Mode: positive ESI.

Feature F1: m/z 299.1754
41.0386 15.38 <C3H5+>, 50.0156 15.38 <C4H2+•>, 51.0231 56.40 <C4H3+>, 65.0385 23.07 <C5H5+>, 68.0133 12.82 <C3H2NO+>, 75.0224 12.82, 77.0384 100.00 <C6H5+ phenyl>, 82.0531 17.94, 89.0388 30.76 <C7H5+>, 91.0531 30.76 <C7H7+>, 93.0572 17.94 <C6H7N+•>, 101.0366 15.38, 103.0582 10.25, 115.0545 41.02 <C9H7+>, 116.0496 10.25 <C8H6N+>, 117.0574 17.94 <C8H7N+•>, 128.0486 23.07 <C9H6N+>, 130.0636 15.38 <C9H8N+>
-> Level 2: 6PPD-quinone | C18H22N2O2 | [M+H]+ | CC(C)CC(C)NC1=CC(=O)C(Nc2ccccc2)=CC1=O Isomers are not excluded. Energy setting: 100.

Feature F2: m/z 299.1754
41.0391 15.38 <C3H5+>, 50.0158 10.77 <C4H2+•>, 51.0229 27.69 <C4H3+>, 54.0333 7.69 <C3H4N+>, 65.0386 12.30 <C5H5+>, 68.0128 15.38 <C3H2NO+>, 77.0383 100.00 <C6H5+ phenyl>, 82.0525 16.92, 89.0375 15.38 <C7H5+>, 90.0459 9.23, 91.0537 29.22 <C7H7+>, 93.0575 12.30 <C6H7N+•>, 104.0494 10.77 <C7H6N+>, 115.0534 38.45 <C9H7+>, 117.0564 12.30, 127.0535 18.46 <C10H7+>, 128.0493 15.38 <C9H6N+>, 140.0475 9.23
-> C18H22N2O2, seen as [M+H]+. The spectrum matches 6PPD-quinone, CC(C)CC(C)NC1=CC(=O)C(Nc2ccccc2)=CC1=O (MSI level 2). Energy setting: 90.

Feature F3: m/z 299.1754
77.0381 77.49 <C6H5+ phenyl>, 91.0543 27.49 <C7H7+>, 93.0569 35.01 <C6H7N+•>, 104.0487 64.99 <C7H6N+>, 115.0539 100.00 <C9H7+>, 117.0574 30.00, 118.0644 57.52 <C8H8N+>, 128.0487 32.50 <C9H6N+>, 142.0642 27.49 <C10H8N+>, 144.0799 47.51 <C10H10N+>, 146.0598 32.50 <C9H8NO+>, 154.0638 32.50 <C11H8N+>, 170.0598 37.50 <C11H8NO+>, 172.0745 54.98 <C11H10NO+>, 187.0861 67.48 <C11H11N2O+>, 200.0692 57.52 <C12H10NO2+ (C6H13N lost)>, 226.0743 30.00, 241.0956 82.52 <C14H13N2O2+ (*C(C)NC1=CC(=O)C(Nc2ccccc2)=CC1=O)>
-> C18H22N2O2, seen as [M+H]+. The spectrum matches 6PPD-quinone, C1(Nc2ccccc2)=CC(=O)C(NC(C)CC(C)C)=CC1=O (MSI level 2). Isomers are not excluded. Energy setting: 60.

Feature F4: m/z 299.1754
43.0543 2.90, 84.0435 2.51, 104.0494 2.90, 118.0652 2.32, 142.0640 2.90, 144.0797 3.09, 146.0596 4.44 <C9H8NO+>, 170.0597 7.34 <C11H8NO+>, 172.0745 3.67, 187.0864 78.17 <C11H11N2O+>, 200.0704 7.14 <C12H10NO2+ (C6H13N lost)>, 201.0776 2.70, 215.0811 10.62 <C12H11N2O2+ (C6H12 lost)>, 216.0880 5.02, 227.0799 2.32, 241.0969 100.00 <C14H13N2O2+ (C4H10 lost)>, 256.1194 5.60, 299.1748 2.70 <C18H23N2O2+ (precursor)>
-> Ion formula C18H23N2O2+; adduct and structure open. Class: Organonitrogen compounds. Energy setting: 40.

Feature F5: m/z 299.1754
50.0150 54.98 <C4H2+•>, 51.0229 100.00 <C4H3+>, 63.0223 30.00 <C5H3+>, 65.0387 30.00 <C5H5+>, 75.0234 20.00, 77.0385 70.02 <C6H5+ phenyl>, 89.0383 39.99 <C7H5+>
-> C18H22N2O2, seen as [M+H]+. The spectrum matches 6PPD-quinone, CC(C)CC(C)NC1=CC(=O)C(Nc2ccccc2)=CC1=O (MSI level 2). Energy setting: 130.

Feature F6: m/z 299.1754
41.0384 13.79 <C3H5+>, 51.0232 22.41 <C4H3+>, 68.0127 17.24 <C3H2NO+>, 77.0385 100.00 <C6H5+ phenyl>, 82.0519 15.52, 89.0378 12.07 <C7H5+>, 91.0540 36.21 <C7H7+>, 93.0566 20.69 <C6H7N+•>, 104.0497 13.79 <C7H6N+>, 115.0536 50.00 <C9H7+>, 116.0489 13.79 <C8H6N+>, 117.0567 20.69 <C8H7N+•>, 118.0635 13.79, 127.0535 13.79 <C10H7+>, 128.0488 25.85 <C9H6N+>, 130.0649 12.07 <C9H8N+>, 140.0506 13.79, 143.0719 24.13 <C10H9N+•>
-> [M+H]+, C18H22N2O2, CC(C)CC(C)NC1=CC(=O)C(Nc2ccccc2)=CC1=O, 6PPD-quinone [level 2] No standard was run, so an isomer is possible. Energy setting: 80.

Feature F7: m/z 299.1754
43.0545 2.95 <C3H7+>, 84.0435 2.95 <C4H6NO+>, 104.0490 4.54 <C7H6N+>, 118.0645 2.73 <C8H8N+>, 142.0650 2.73 <C10H8N+>, 146.0592 4.09 <C9H8NO+>, 154.0638 2.73 <C11H8N+>, 170.0592 7.04 <C11H8NO+>, 172.0755 5.23 <C11H10NO+>, 187.0861 71.14 <C11H11N2O+>, 200.0707 9.32, 215.0813 15.00 <C12H11N2O2+ (C6H12 lost)>, 216.0880 5.23, 227.0808 2.95 <C13H11N2O2+ (C5H12 lost)>, 241.0974 100.00, 243.1141 3.41, 256.1198 9.55, 299.1746 11.36 <C18H23N2O2+ (precursor)>
-> Neutral formula C18H22N2O2 ([M+H]+); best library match 6PPD-quinone, SMILES CC(C)CC(C)NC1=CC(=O)C(Nc2ccccc2)=CC1=O. Energy setting: 40.

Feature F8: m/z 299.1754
77.0384 6.18 <C6H5+ phenyl>, 84.0436 5.45 <C4H6NO+>, 93.0573 5.45, 104.0488 10.18 <C7H6N+>, 115.0535 6.54 <C9H7+>, 118.0643 7.28 <C8H8N+>, 142.0650 9.09 <C10H8N+>, 144.0806 8.00 <C10H10N+>, 146.0596 10.91 <C9H8NO+>, 170.0591 13.09 <C11H8NO+>, 172.0749 9.09 <C11H10NO+>, 187.0859 62.55 <C11H11N2O+>, 200.0699 12.37 <C12H10NO2+ (C6H13N lost)>, 214.0772 6.91, 216.0875 6.54, 226.0722 7.28, 227.0794 5.45 <C13H11N2O2+ (C5H12 lost)>, 241.0969 100.00 <C14H13N2O2+ (*C(C)NC1=CC(=O)C(Nc2ccccc2)=CC1=O)>
-> [M+H]+, C18H22N2O2, CC(C)CC(C)NC1=CC(=O)C(Nc2ccccc2)=CC1=O, 6PPD-quinone [level 2]. Energy setting: 50.

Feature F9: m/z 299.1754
49.0072 29.42 <C4H+>, 50.0148 94.14 <C4H2+•>, 51.0232 100.00 <C4H3+>, 63.0231 29.42 <C5H3+>, 65.0392 23.54 <C5H5+>, 77.0377 35.30 <C6H5+ phenyl>, 89.0378 41.19 <C7H5+>
-> Putatively 6PPD-quinone (C18H22N2O2, [M+H]+): CC(C)CC(C)NC1=CC(=O)C(Nc2ccccc2)=CC1=O. Energy setting: 150.
